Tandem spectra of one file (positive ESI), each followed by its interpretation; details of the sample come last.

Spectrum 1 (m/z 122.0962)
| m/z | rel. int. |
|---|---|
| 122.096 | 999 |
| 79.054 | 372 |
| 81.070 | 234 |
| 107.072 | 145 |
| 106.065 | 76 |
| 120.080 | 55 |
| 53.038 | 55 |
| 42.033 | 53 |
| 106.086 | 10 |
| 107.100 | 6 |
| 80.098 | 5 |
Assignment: Ion formula C8H12N+; adduct and structure open. Likely class: Pyridines and derivatives. (p = 1.00). RT = 16.4 min.
Peak assignments: 122.096 = precursor; 107.072 = C7H9N+•; 106.065 = C7H8N+ loss of CH4; 81.070 = C6H9+ loss of C2H3N; 79.054 = C6H7+ loss of C2H5N; 53.038 = C4H5+ loss of C4H7N

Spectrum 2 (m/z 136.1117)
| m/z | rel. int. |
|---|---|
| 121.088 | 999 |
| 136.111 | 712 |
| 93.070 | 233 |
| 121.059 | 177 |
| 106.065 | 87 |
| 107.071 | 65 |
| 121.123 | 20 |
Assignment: Ion formula C9H14N+; adduct and structure open. (p = 1.00). RT = 16.6 min.
Peak assignments: 136.111 = precursor; 121.088 = C8H11N+•; 106.065 = C7H8N+ loss of C2H6; 93.070 = C7H9+ loss of C2H5N

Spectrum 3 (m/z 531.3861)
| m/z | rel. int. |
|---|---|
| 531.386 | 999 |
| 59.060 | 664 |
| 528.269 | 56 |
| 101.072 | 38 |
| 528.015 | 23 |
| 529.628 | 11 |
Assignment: Unassigned. RT = 16.6 min

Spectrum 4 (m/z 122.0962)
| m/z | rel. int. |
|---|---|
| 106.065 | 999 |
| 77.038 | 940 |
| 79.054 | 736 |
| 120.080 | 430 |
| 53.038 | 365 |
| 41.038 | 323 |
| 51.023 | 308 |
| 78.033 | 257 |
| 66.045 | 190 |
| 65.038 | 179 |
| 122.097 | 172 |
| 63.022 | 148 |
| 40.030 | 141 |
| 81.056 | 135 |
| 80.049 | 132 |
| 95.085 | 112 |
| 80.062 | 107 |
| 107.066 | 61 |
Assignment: Likely formula C8H11N ([M+H]+, ion C8H12N+). Likely class: Pyridines and derivatives. (p = 0.98). RT = 16.6 min.
Peak assignments: 122.097 = precursor; 106.065 = C7H8N+ loss of CH4; 95.085 = C7H11+ loss of HCN; 80.049 = C5H6N+ loss of C3H6; 79.054 = C6H7+ loss of C2H5N; 78.033 = C5H4N+ loss of C3H8; 77.038 = C6H5+ loss of C2H7N; 65.038 = C5H5+ loss of C3H7N; 63.022 = C5H3+ loss of C3H9N; 53.038 = C4H5+ loss of C4H7N; 51.023 = C4H3+ loss of C4H9N; 41.038 = C3H5+ loss of C5H7N
Structure candidates for C8H11N [M+H]+, most likely first: 2,4,6-Trimethylpyridine, Cc1cc(C)nc(C)c1, p=0.28; 2,3,6-trimethylpyridine, Cc1ccc(C)c(C)n1, p=0.06; 2,3,5-Trimethylpyridine, Cc1cnc(C)c(C)c1, p=0.04; something else, p=0.62

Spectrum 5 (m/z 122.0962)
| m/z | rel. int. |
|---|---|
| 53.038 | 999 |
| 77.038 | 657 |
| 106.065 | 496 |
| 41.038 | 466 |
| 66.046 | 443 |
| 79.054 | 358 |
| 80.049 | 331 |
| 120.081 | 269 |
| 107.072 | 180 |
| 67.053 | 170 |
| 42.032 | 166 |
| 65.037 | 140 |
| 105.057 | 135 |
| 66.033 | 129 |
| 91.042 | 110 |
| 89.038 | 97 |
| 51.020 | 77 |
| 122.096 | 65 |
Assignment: Ion formula C8H12N+; adduct and structure open. Likely class: Pyridines and derivatives. (p = 1.00). RT = 16.4 min.
Peak assignments: 122.096 = precursor; 106.065 = C7H8N+ loss of CH4; 80.049 = C5H6N+ loss of C3H6; 79.054 = C6H7+ loss of C2H5N; 77.038 = C6H5+ loss of C2H7N; 67.053 = C5H7+ loss of C3H5N; 53.038 = C4H5+ loss of C4H7N; 41.038 = C3H5+ loss of C5H7N

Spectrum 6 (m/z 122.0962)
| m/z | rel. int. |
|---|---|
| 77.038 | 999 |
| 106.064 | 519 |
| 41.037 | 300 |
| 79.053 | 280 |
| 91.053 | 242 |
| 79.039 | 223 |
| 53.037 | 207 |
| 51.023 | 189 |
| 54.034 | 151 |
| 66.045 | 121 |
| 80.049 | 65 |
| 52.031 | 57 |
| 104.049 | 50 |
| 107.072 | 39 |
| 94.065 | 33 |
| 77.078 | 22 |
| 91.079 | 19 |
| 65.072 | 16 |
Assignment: Likely formula C8H11N ([M+H]+, ion C8H12N+). Likely class: Pyridines and derivatives. (p = 0.96). RT = 16.5 min.
Peak assignments: 106.064 = C7H8N+ loss of CH4; 91.053 = C7H7+ loss of CH5N; 80.049 = C5H6N+ loss of C3H6; 79.053 = C6H7+ loss of C2H5N; 77.038 = C6H5+ loss of C2H7N; 54.034 = C3H4N+ loss of C5H8; 51.023 = C4H3+ loss of C4H9N
Structure candidates for C8H11N [M+H]+, most likely first: 2,4,6-Trimethylpyridine, Cc1cc(C)nc(C)c1, p=0.28; 2,3,6-trimethylpyridine, Cc1ccc(C)c(C)n1, p=0.06; 2,3,5-Trimethylpyridine, Cc1cnc(C)c(C)c1, p=0.04; something else, p=0.62

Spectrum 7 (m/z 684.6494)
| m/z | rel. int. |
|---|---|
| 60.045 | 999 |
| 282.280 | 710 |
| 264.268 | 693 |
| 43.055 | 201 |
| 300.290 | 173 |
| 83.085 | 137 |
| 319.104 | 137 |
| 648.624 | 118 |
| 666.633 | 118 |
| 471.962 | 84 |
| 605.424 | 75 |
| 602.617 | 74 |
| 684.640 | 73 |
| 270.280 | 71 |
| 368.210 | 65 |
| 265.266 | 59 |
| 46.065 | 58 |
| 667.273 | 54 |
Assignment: Likely formula C42H85NO5 ([M+H]+, ion C42H86NO5+). Likely class: Sphingolipids. (p = 0.94). RT = 16.5 min.
Peak assignments: 300.290 = C18H38NO2+; 282.280 = C18H36NO+; 270.280 = C17H36NO+; 264.268 = C18H34N+; 83.085 = C6H11+; 60.045 = C2H6NO+; 46.065 = C2H8N+; 43.055 = C3H7+

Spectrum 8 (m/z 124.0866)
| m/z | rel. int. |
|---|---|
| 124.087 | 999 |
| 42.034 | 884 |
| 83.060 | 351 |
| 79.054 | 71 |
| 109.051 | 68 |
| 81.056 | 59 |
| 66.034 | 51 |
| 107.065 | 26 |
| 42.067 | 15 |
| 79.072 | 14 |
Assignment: Ion formula C6H10N3+; adduct and structure open. (p = 1.00). RT = 16.7 min.
Peak assignments: 124.087 = precursor; 83.060 = C4H7N2+ loss of C2H3N; 66.034 = C4H4N+ loss of C2H6N2; 42.034 = C2H4N+ loss of C4H6N2

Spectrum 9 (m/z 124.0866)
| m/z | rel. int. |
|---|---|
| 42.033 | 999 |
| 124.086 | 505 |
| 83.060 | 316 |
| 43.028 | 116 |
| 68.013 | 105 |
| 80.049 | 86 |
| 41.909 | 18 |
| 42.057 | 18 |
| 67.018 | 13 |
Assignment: Ion formula C6H10N3+; adduct and structure open. (p = 0.98). RT = 16.7 min.
Peak assignments: 124.086 = precursor; 83.060 = C4H7N2+ loss of C2H3N; 80.049 = C5H6N+ loss of CH4N2; 42.033 = C2H4N+ loss of C4H6N2

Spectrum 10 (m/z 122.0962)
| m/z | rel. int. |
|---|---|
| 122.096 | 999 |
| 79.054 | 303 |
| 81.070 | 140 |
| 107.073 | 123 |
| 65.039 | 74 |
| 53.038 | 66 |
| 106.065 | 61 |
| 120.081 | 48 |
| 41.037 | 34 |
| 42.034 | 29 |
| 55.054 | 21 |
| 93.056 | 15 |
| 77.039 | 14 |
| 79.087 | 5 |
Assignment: Ion formula C8H12N+; adduct and structure open. (p = 1.00). RT = 16.5 min.
Peak assignments: 122.096 = precursor; 107.073 = C7H9N+•; 106.065 = C7H8N+ loss of CH4; 81.070 = C6H9+ loss of C2H3N; 79.054 = C6H7+ loss of C2H5N; 77.039 = C6H5+ loss of C2H7N; 65.039 = C5H5+ loss of C3H7N; 55.054 = C4H7+ loss of C4H5N; 53.038 = C4H5+ loss of C4H7N; 42.034 = C2H4N+ loss of C6H8

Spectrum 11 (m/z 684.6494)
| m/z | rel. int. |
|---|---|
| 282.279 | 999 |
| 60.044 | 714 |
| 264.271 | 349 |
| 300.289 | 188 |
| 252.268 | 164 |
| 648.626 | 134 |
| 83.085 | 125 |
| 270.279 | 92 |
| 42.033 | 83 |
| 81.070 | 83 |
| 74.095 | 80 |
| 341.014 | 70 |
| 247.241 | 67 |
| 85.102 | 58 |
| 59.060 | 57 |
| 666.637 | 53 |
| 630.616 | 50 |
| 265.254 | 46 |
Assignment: Likely formula C42H85NO5 ([M+H]+, ion C42H86NO5+). (p = 0.94). RT = 16.4 min.
Peak assignments: 666.637 = C42H84NO4+ loss of H2O; 648.626 = C42H82NO3+ loss of 2 H2O; 630.616 = C42H80NO2+ loss of 3 H2O; 300.289 = C18H38NO2+; 282.279 = C18H36NO+; 270.279 = C17H36NO+; 252.268 = C17H34N+; 247.241 = C18H31+; 85.102 = C6H13+; 83.085 = C6H11+; 81.070 = C6H9+; 60.044 = C2H6NO+; 42.033 = C2H4N+

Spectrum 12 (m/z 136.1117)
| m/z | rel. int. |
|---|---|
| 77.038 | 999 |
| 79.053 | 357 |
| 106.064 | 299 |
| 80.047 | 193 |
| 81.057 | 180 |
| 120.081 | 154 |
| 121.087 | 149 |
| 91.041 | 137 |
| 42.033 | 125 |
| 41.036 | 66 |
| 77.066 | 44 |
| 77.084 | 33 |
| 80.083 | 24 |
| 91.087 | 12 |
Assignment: Ion formula C9H14N+; adduct and structure open. (p = 1.00). RT = 16.6 min.
Peak assignments: 120.081 = C8H10N+ loss of CH4; 79.053 = C6H7+ loss of C3H7N; 77.038 = C6H5+ loss of C3H9N; 42.033 = C2H4N+ loss of C7H10

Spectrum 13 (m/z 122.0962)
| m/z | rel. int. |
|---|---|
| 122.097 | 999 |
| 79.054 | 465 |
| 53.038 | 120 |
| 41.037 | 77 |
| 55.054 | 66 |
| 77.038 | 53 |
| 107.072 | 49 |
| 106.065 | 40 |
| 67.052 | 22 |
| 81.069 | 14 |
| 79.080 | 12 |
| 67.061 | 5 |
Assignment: Likely formula C8H11N ([M+H]+, ion C8H12N+). Likely class: Pyridines and derivatives. (p = 0.97). RT = 16.5 min.
Peak assignments: 122.097 = precursor; 107.072 = C7H9N+•; 106.065 = C7H8N+ loss of CH4; 79.054 = C6H7+ loss of C2H5N; 77.038 = C6H5+ loss of C2H7N; 55.054 = C4H7+ loss of C4H5N; 53.038 = C4H5+ loss of C4H7N
Structure candidates for C8H11N [M+H]+, most likely first: 2,4,6-Trimethylpyridine, Cc1cc(C)nc(C)c1, p=0.48; 2,3,6-trimethylpyridine, Cc1ccc(C)c(C)n1, p=0.06; something else, p=0.46

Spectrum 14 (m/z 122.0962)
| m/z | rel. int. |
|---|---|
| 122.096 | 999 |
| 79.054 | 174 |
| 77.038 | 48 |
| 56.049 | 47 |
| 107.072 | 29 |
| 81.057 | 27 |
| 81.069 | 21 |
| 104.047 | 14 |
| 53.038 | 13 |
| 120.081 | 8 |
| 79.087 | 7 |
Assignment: Ion formula C8H12N+; adduct and structure open. Likely class: Pyridines and derivatives. (p = 1.00). RT = 16.7 min.
Peak assignments: 122.096 = precursor; 107.072 = C7H9N+•; 81.069 = C6H9+ loss of C2H3N; 79.054 = C6H7+ loss of C2H5N; 77.038 = C6H5+ loss of C2H7N; 56.049 = C3H6N+ loss of C5H6; 53.038 = C4H5+ loss of C4H7N

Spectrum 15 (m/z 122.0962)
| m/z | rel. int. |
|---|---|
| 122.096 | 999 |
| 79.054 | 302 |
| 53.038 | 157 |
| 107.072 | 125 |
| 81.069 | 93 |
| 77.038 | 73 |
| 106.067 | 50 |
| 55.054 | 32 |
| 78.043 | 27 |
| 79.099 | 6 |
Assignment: Ion formula C8H12N+; adduct and structure open. Likely class: Pyridines and derivatives. (p = 1.00). RT = 16.7 min.
Peak assignments: 122.096 = precursor; 107.072 = C7H9N+•; 81.069 = C6H9+ loss of C2H3N; 79.054 = C6H7+ loss of C2H5N; 77.038 = C6H5+ loss of C2H7N; 55.054 = C4H7+ loss of C4H5N; 53.038 = C4H5+ loss of C4H7N

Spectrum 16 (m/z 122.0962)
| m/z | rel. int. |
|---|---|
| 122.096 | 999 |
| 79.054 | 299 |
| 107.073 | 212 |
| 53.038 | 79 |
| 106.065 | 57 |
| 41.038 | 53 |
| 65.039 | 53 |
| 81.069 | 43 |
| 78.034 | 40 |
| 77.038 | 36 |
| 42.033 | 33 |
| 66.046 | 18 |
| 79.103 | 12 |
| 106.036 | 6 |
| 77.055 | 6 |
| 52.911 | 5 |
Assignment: Likely formula C8H11N ([M+H]+, ion C8H12N+). Likely class: Pyridines and derivatives. (p = 0.97). RT = 16.4 min.
Peak assignments: 122.096 = precursor; 107.073 = C7H9N+•; 106.065 = C7H8N+ loss of CH4; 81.069 = C6H9+ loss of C2H3N; 79.054 = C6H7+ loss of C2H5N; 78.034 = C5H4N+ loss of C3H8; 77.038 = C6H5+ loss of C2H7N; 65.039 = C5H5+ loss of C3H7N; 53.038 = C4H5+ loss of C4H7N; 41.038 = C3H5+ loss of C5H7N
Structure candidates for C8H11N [M+H]+, most likely first: 2,4,6-Trimethylpyridine, Cc1cc(C)nc(C)c1, p=0.48; 2,3,6-trimethylpyridine, Cc1ccc(C)c(C)n1, p=0.06; something else, p=0.46

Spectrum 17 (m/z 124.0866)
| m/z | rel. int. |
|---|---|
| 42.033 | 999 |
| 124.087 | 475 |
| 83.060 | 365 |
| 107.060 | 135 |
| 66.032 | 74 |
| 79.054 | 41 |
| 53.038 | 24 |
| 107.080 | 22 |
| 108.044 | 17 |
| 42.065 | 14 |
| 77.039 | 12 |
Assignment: Ion formula C6H10N3+; adduct and structure open. (p = 1.00). RT = 16.6 min.
Peak assignments: 124.087 = precursor; 107.060 = C6H7N2+ loss of NH3; 83.060 = C4H7N2+ loss of C2H3N; 42.033 = C2H4N+ loss of C4H6N2

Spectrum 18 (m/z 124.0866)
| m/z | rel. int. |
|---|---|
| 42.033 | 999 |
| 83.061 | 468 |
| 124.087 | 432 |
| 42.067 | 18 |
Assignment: Ion formula C6H10N3+; adduct and structure open. (p = 1.00). RT = 16.8 min.
Peak assignments: 124.087 = precursor; 83.061 = C4H7N2+ loss of C2H3N; 42.033 = C2H4N+ loss of C4H6N2

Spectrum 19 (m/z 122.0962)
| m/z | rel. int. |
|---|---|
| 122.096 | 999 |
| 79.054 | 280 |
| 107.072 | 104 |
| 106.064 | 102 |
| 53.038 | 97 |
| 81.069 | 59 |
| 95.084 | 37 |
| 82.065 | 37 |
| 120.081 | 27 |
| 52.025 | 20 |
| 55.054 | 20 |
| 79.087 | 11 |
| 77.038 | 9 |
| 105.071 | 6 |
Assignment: Likely formula C8H11N ([M+H]+, ion C8H12N+). Likely class: Pyridines and derivatives. (p = 0.97). RT = 16.6 min.
Peak assignments: 122.096 = precursor; 107.072 = C7H9N+•; 106.064 = C7H8N+ loss of CH4; 82.065 = C5H8N+ loss of C3H4; 81.069 = C6H9+ loss of C2H3N; 79.054 = C6H7+ loss of C2H5N; 55.054 = C4H7+ loss of C4H5N; 53.038 = C4H5+ loss of C4H7N
Structure candidates for C8H11N [M+H]+, most likely first: 2,4,6-Trimethylpyridine, Cc1cc(C)nc(C)c1, p=0.48; 2,3,6-trimethylpyridine, Cc1ccc(C)c(C)n1, p=0.06; something else, p=0.46

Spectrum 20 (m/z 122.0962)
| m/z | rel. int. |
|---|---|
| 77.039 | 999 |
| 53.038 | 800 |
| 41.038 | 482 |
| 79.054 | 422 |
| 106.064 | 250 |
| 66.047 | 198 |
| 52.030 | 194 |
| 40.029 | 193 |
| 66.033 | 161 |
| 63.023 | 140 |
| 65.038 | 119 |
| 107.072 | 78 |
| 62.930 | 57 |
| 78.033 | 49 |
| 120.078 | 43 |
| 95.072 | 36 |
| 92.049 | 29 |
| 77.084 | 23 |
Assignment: Ion formula C8H12N+; adduct and structure open. Likely class: Pyridines and derivatives. (p = 1.00). RT = 16.5 min.
Peak assignments: 106.064 = C7H8N+ loss of CH4; 79.054 = C6H7+ loss of C2H5N; 78.033 = C5H4N+ loss of C3H8; 77.039 = C6H5+ loss of C2H7N; 66.033 = C4H4N+ loss of C4H8; 65.038 = C5H5+ loss of C3H7N; 63.023 = C5H3+ loss of C3H9N; 53.038 = C4H5+ loss of C4H7N; 41.038 = C3H5+ loss of C5H7N

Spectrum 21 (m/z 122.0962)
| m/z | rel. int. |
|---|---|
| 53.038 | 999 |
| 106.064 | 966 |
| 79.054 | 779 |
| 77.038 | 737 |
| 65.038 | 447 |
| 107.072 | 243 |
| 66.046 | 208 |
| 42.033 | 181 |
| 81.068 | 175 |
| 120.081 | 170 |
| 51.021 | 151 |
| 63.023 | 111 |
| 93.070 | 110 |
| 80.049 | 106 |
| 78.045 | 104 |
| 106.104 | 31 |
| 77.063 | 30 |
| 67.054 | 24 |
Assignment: Ion formula C8H12N+; adduct and structure open. Likely class: Pyridines and derivatives. (p = 1.00). RT = 16.5 min.
Peak assignments: 107.072 = C7H9N+•; 106.064 = C7H8N+ loss of CH4; 93.070 = C7H9+ loss of CH3N; 80.049 = C5H6N+ loss of C3H6; 79.054 = C6H7+ loss of C2H5N; 78.045 = C6H6+•; 77.038 = C6H5+ loss of C2H7N; 65.038 = C5H5+ loss of C3H7N; 63.023 = C5H3+ loss of C3H9N; 53.038 = C4H5+ loss of C4H7N

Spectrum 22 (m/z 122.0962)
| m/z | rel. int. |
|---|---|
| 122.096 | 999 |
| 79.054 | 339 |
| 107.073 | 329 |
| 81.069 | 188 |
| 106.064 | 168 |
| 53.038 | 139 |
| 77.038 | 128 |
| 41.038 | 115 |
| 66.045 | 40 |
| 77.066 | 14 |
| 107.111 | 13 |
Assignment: Ion formula C8H12N+; adduct and structure open. (p = 1.00). RT = 16.8 min.
Peak assignments: 122.096 = precursor; 107.073 = C7H9N+•; 106.064 = C7H8N+ loss of CH4; 81.069 = C6H9+ loss of C2H3N; 79.054 = C6H7+ loss of C2H5N; 77.038 = C6H5+ loss of C2H7N; 53.038 = C4H5+ loss of C4H7N; 41.038 = C3H5+ loss of C5H7N

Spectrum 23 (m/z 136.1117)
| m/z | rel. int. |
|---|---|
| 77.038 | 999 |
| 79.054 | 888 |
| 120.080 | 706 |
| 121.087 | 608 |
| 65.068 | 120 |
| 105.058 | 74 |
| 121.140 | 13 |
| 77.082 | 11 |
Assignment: Ion formula C9H14N+; adduct and structure open. (p = 1.00). RT = 16.6 min.
Peak assignments: 121.087 = C8H11N+•; 120.080 = C8H10N+ loss of CH4; 79.054 = C6H7+ loss of C3H7N; 77.038 = C6H5+ loss of C3H9N

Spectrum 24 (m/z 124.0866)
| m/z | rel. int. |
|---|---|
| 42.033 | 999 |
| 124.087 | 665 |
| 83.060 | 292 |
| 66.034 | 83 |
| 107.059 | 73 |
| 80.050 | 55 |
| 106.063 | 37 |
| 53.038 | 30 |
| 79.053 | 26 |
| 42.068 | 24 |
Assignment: Ion formula C6H10N3+; adduct and structure open. (p = 1.00). RT = 16.6 min.
Peak assignments: 124.087 = precursor; 83.060 = C4H7N2+ loss of C2H3N; 80.050 = C5H6N+ loss of CH4N2; 66.034 = C4H4N+ loss of C2H6N2; 42.033 = C2H4N+ loss of C4H6N2

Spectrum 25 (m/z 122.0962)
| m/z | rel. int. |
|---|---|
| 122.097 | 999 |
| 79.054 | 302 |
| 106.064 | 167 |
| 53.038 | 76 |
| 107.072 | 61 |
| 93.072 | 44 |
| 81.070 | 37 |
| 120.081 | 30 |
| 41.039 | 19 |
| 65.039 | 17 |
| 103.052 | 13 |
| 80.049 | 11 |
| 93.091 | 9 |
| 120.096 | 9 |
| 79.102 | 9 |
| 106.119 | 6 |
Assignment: Likely formula C8H11N ([M+H]+, ion C8H12N+). Likely class: Pyridines and derivatives. (p = 0.97). RT = 16.6 min.
Peak assignments: 122.097 = precursor; 107.072 = C7H9N+•; 106.064 = C7H8N+ loss of CH4; 81.070 = C6H9+ loss of C2H3N; 79.054 = C6H7+ loss of C2H5N; 65.039 = C5H5+ loss of C3H7N; 53.038 = C4H5+ loss of C4H7N; 41.039 = C3H5+ loss of C5H7N
Structure candidates for C8H11N [M+H]+, most likely first: 2,4,6-Trimethylpyridine, Cc1cc(C)nc(C)c1, p=0.48; 2,3,6-trimethylpyridine, Cc1ccc(C)c(C)n1, p=0.06; something else, p=0.46

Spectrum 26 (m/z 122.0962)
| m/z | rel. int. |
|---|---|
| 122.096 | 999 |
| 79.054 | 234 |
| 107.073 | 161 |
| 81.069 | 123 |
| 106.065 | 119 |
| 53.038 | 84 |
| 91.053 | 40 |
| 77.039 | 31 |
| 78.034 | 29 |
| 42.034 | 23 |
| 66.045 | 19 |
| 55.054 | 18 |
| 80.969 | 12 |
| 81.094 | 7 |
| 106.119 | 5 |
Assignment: Ion formula C8H12N+; adduct and structure open. Likely class: Pyridines and derivatives. (p = 1.00). RT = 16.6 min.
Peak assignments: 122.096 = precursor; 107.073 = C7H9N+•; 106.065 = C7H8N+ loss of CH4; 81.069 = C6H9+ loss of C2H3N; 79.054 = C6H7+ loss of C2H5N; 78.034 = C5H4N+ loss of C3H8; 77.039 = C6H5+ loss of C2H7N; 55.054 = C4H7+ loss of C4H5N; 53.038 = C4H5+ loss of C4H7N; 42.034 = C2H4N+ loss of C6H8

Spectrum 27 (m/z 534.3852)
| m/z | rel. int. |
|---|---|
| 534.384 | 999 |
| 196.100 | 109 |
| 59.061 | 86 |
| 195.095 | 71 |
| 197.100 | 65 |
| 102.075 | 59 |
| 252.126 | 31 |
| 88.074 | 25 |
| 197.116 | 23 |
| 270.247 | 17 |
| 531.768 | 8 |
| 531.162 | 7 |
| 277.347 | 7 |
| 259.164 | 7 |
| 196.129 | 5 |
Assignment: Unassigned. RT = 16.5 min

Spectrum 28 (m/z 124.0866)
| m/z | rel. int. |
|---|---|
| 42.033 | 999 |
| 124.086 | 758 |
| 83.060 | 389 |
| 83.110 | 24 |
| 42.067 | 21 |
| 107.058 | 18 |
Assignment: Ion formula C6H10N3+; adduct and structure open. (p = 1.00). RT = 16.6 min.
Peak assignments: 124.086 = precursor; 83.060 = C4H7N2+ loss of C2H3N; 42.033 = C2H4N+ loss of C4H6N2

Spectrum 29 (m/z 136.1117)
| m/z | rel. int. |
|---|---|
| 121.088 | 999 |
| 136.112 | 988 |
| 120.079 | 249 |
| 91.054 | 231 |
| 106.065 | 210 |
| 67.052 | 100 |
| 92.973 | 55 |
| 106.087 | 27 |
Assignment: Ion formula C9H14N+; adduct and structure open. (p = 1.00). RT = 16.7 min.
Peak assignments: 136.112 = precursor; 121.088 = C8H11N+•; 106.065 = C7H8N+ loss of C2H6; 91.054 = C7H7+ loss of C2H7N

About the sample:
Organism or sample type: Aspergillus section Flavi
Acquired on: Agilent Quadrupole Time-of-Flight LC/MS
Sample metadata: time: 7 days; extract: isopropanol:ethyl acetate (1:3) with 1% formic acid; material: agar culture plugs; medium: Czapek yeast agar (CYA)
Study: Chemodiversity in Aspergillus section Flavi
